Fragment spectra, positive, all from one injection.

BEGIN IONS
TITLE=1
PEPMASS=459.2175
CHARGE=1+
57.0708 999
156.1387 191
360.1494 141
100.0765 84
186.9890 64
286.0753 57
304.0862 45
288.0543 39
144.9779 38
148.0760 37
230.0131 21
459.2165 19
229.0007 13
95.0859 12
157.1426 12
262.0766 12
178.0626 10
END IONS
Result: Not annotated. Observed at 1743 s.

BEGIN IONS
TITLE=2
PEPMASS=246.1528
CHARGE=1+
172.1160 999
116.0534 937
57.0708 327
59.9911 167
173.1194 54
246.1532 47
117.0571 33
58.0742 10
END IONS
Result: Likely formula C12H23NO2S ([M+H]+, ion C12H24NO2S+). Observed at 1744 s.
Chance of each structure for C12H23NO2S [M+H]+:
- CCCCN(CCCC)C(=S)C(=O)OCC (in silico), p=12%
- none of these, p=88%
Peak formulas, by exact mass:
- m/z 57.0708 C4H9+ loss of C8H15NO2S
- m/z 59.9911 CH2NS+ loss of C11H22O2
- m/z 116.0534 C5H10NS+ loss of C7H14O2
- m/z 172.1160 C9H18NS+ loss of C3H6O2
- m/z 246.1532 C12H24NO2S+ (precursor)

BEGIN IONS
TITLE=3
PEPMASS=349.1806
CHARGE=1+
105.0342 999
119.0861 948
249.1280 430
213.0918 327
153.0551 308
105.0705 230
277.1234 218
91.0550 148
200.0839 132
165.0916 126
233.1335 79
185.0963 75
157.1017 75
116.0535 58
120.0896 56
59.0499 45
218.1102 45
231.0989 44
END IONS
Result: Level 4: C23H25O3+. Observed at 1744 s.
Peak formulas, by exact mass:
- m/z 59.0499 C3H7O+
- m/z 91.0550 C7H7+
- m/z 105.0342 C7H5O+
- m/z 105.0705 C8H9+
- m/z 119.0861 C9H11+
- m/z 153.0551 C8H9O3+ loss of C15H16
- m/z 157.1017 C12H13+ loss of C11H12O3
- m/z 165.0916 C10H13O2+ loss of C13H12O
- m/z 185.0963 C13H13O+ loss of C10H12O2
- m/z 200.0839 C13H12O2+•
- m/z 213.0918 C14H13O2+ loss of C9H12O
- m/z 233.1335 C18H17+ loss of C5H8O3
- m/z 249.1280 C18H17O+ loss of C5H8O2
- m/z 277.1234 C19H17O2+ loss of C4H8O

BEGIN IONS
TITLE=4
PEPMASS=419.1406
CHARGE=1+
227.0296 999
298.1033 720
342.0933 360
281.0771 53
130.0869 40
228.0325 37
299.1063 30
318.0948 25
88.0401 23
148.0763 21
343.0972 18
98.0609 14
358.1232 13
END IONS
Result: Likely formula C16H17F6NO4 ([M+NH4]+, ion C16H21F6N2O4+). Observed at 1744 s.
Chance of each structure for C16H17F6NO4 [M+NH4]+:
- COC(=O)C(NC(=O)OCc1cc(C(F)(F)F)cc(C(F)(F)F)c1)C(C)C (in silico), p=16%
- CCCC(NC(=O)OCc1cc(C(F)(F)F)cc(C(F)(F)F)c1)C(=O)OC (in silico), p=5%
- none of these, p=79%
Peak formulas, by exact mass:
- m/z 130.0869 C6H12NO2+
- m/z 227.0296 C6H6F3N2O4+ loss of C10H15F3
- m/z 281.0771 C13H11F6+ loss of C3H10N2O4
- m/z 298.1033 C13H14F6N+ loss of C3H7NO4
- m/z 342.0933 C14H14F6NO2+ loss of C2H7NO2

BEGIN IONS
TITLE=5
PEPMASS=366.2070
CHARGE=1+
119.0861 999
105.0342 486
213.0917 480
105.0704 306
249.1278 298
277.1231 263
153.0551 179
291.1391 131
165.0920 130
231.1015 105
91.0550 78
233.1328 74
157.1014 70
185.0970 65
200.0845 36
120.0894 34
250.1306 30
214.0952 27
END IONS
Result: Ion formula probably C23H28NO3+. Observed at 1744 s.
Peak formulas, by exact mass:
- m/z 91.0550 C7H7+
- m/z 105.0342 C7H5O+
- m/z 105.0704 C8H9+
- m/z 119.0861 C9H11+
- m/z 153.0551 C8H9O3+
- m/z 157.1014 C12H13+
- m/z 165.0920 C10H13O2+
- m/z 185.0970 C13H13O+ loss of C10H15NO2
- m/z 213.0917 C14H13O2+ loss of C9H15NO
- m/z 277.1231 C19H17O2+ loss of C4H11NO
- m/z 291.1391 C20H19O2+ loss of C3H9NO

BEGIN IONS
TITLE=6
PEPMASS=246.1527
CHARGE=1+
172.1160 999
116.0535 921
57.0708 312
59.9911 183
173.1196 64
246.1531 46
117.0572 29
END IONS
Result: Likely formula C12H23NO2S ([M+H]+, ion C12H24NO2S+). Observed at 1745 s.
Chance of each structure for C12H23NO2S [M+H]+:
- CCCCN(CCCC)C(=S)C(=O)OCC (in silico), p=12%
- none of these, p=88%
Peak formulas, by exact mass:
- m/z 57.0708 C4H9+ loss of C8H15NO2S
- m/z 59.9911 CH2NS+ loss of C11H22O2
- m/z 116.0535 C5H10NS+ loss of C7H14O2
- m/z 172.1160 C9H18NS+ loss of C3H6O2
- m/z 246.1531 C12H24NO2S+ (precursor)

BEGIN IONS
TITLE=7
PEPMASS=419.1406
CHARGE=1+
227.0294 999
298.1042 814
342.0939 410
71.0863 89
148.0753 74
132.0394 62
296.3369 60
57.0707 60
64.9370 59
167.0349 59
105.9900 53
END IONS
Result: Likely formula C16H17F6NO4 ([M+NH4]+, ion C16H21F6N2O4+). Observed at 1745 s.
Chance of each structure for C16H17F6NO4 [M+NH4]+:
- COC(=O)C(NC(=O)OCc1cc(C(F)(F)F)cc(C(F)(F)F)c1)C(C)C (in silico), p=16%
- CCCC(NC(=O)OCc1cc(C(F)(F)F)cc(C(F)(F)F)c1)C(=O)OC (in silico), p=5%
- none of these, p=79%
Peak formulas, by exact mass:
- m/z 57.0707 C4H9+
- m/z 71.0863 C5H11+
- m/z 167.0349 C8H7O4+
- m/z 227.0294 C6H6F3N2O4+ loss of C10H15F3
- m/z 298.1042 C13H14F6N+ loss of C3H7NO4
- m/z 342.0939 C14H14F6NO2+ loss of C2H7NO2

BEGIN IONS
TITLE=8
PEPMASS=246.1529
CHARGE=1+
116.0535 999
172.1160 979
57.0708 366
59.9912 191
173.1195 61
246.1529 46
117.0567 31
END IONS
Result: Likely formula C12H23NO2S ([M+H]+, ion C12H24NO2S+). Observed at 1745 s.
Chance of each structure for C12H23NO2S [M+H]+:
- CCCCN(CCCC)C(=S)C(=O)OCC (in silico), p=12%
- none of these, p=88%
Peak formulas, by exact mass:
- m/z 57.0708 C4H9+ loss of C8H15NO2S
- m/z 59.9912 CH2NS+ loss of C11H22O2
- m/z 116.0535 C5H10NS+ loss of C7H14O2
- m/z 172.1160 C9H18NS+ loss of C3H6O2
- m/z 246.1529 C12H24NO2S+ (precursor)

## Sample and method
Source given for the study: environmental samples
Method: hydroxyl derivatization
Title: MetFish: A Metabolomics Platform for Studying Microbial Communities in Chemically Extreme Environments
